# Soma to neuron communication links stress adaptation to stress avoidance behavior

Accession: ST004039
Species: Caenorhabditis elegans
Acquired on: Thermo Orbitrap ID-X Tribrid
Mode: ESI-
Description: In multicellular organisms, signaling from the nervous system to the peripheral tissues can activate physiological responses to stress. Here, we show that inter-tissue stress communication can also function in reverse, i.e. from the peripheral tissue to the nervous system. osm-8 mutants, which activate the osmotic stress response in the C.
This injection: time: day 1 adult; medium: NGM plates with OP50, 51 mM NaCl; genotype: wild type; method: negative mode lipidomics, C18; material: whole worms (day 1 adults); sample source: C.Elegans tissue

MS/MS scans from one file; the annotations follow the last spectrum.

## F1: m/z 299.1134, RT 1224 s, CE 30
(59.0139 100%) = C2H3O2-; (73.8929 24%); (113.0608 24%) = C6H9O2-; (217.0038 79%)
## F2: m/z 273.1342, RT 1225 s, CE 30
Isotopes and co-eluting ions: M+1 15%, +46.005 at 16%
(57.0343 29%) = C3H5O-; (59.0139 74%) = C2H3O2-; (87.0087 61%) = C3H3O3-; (99.0452 29%) = C5H7O2-; (118.0184 26%);
(153.0171 26%); (213.0758 48%); (273.1359 100%) = C13H21O6- (precursor)
## F3: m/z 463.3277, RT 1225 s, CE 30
(59.0139 100%) = C2H3O2-; (153.8819 21%); (283.2647 92%) = C18H35O2-; (403.3087 54%)
## F4: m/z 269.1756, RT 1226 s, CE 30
(59.0139 70%) = C2H3O2-; (143.0717 100%) = C7H11O3-; (150.8754 53%); (269.1789 93%) = C15H25O4- (precursor)
## F5: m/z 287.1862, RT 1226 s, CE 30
(59.0138 100%) = C2H3O2-; (87.0090 1%); (185.9628 4%); (203.9730 14%); (227.9730 14%);
(228.9817 3%)
## F6: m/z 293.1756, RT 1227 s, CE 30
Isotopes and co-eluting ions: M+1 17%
(59.0137 14%) = C2H3O2-; (61.9883 13%); (147.1617 10%); (192.1167 12%); (193.1603 100%) = C13H21O-;
(196.7805 10%); (249.1867 39%) = C16H25O2-; (288.0158 11%); (293.1777 45%) = C17H25O4- (precursor)
## F7: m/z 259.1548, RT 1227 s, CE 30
(59.0138 71%) = C2H3O2-; (87.0089 89%) = C3H3O3-; (121.0295 100%) = C7H5O2-; (166.8502 22%); (259.1562 60%) = C13H23O5- (precursor)
## F8: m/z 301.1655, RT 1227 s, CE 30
(59.0139 84%) = C2H3O2-; (72.9930 23%) = C2HO3-; (85.9774 14%); (121.0293 100%) = C7H5O2-; (237.0293 14%);
(241.2343 13%)
## F9: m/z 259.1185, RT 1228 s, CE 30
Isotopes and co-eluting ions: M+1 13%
(57.0347 22%) = C3H5O-; (59.0140 50%) = C2H3O2-; (87.0090 81%) = C3H3O3-; (99.0456 20%) = C5H7O2-; (100.0158 18%);
(121.0293 100%) = C7H5O2-; (201.0759 25%); (259.1193 94%) = C12H19O6- (precursor)
## F10: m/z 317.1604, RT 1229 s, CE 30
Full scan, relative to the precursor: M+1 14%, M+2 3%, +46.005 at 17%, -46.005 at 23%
(57.0343 21%) = C3H5O-; (59.0139 100%) = C2H3O2-; (95.0506 24%) = C6H7O-; (99.0451 58%) = C5H7O2-; (112.8721 20%);
(234.8312 22%); (317.1591 42%) = C15H25O7- (precursor)
## F11: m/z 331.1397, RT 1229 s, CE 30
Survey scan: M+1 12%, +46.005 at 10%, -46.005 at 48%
(59.0138 100%) = C2H3O2-; (93.8897 13%); (114.9582 13%); (252.9812 16%); (271.1204 19%)
## F12: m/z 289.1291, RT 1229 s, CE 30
(59.0138 100%) = C2H3O2-; (60.0172 12%); (87.0091 3%); (88.9674 3%); (186.9645 4%);
(203.9723 3%); (204.9747 9%); (217.1528 3%); (228.9758 9%); (229.9796 4%)

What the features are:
F1 (299.1134): The ion is C14H19O7-.
F2 (273.1342): The ion is C13H21O6-.
F3 (463.3277): The ion is C24H47O8-. This ion alone may not settle the call.
F4 (269.1756): The ion is C15H25O4-.
F5 (287.1862): The ion is C15H27O5-. This ion alone may not settle the call.
F6 (293.1756): The ion is C17H25O4-.
F7 (259.1548): The ion is C13H23O5-.
F8 (301.1655): The ion is C15H25O6-.
F9 (259.1185): The ion is C12H19O6-.
F10 (317.1604): Tentative composition C15H25O7-.
F11 (331.1397): The ion is C15H23O8-.
F12 (289.1291): The ion is C13H21O7-. This ion alone may not settle the call.
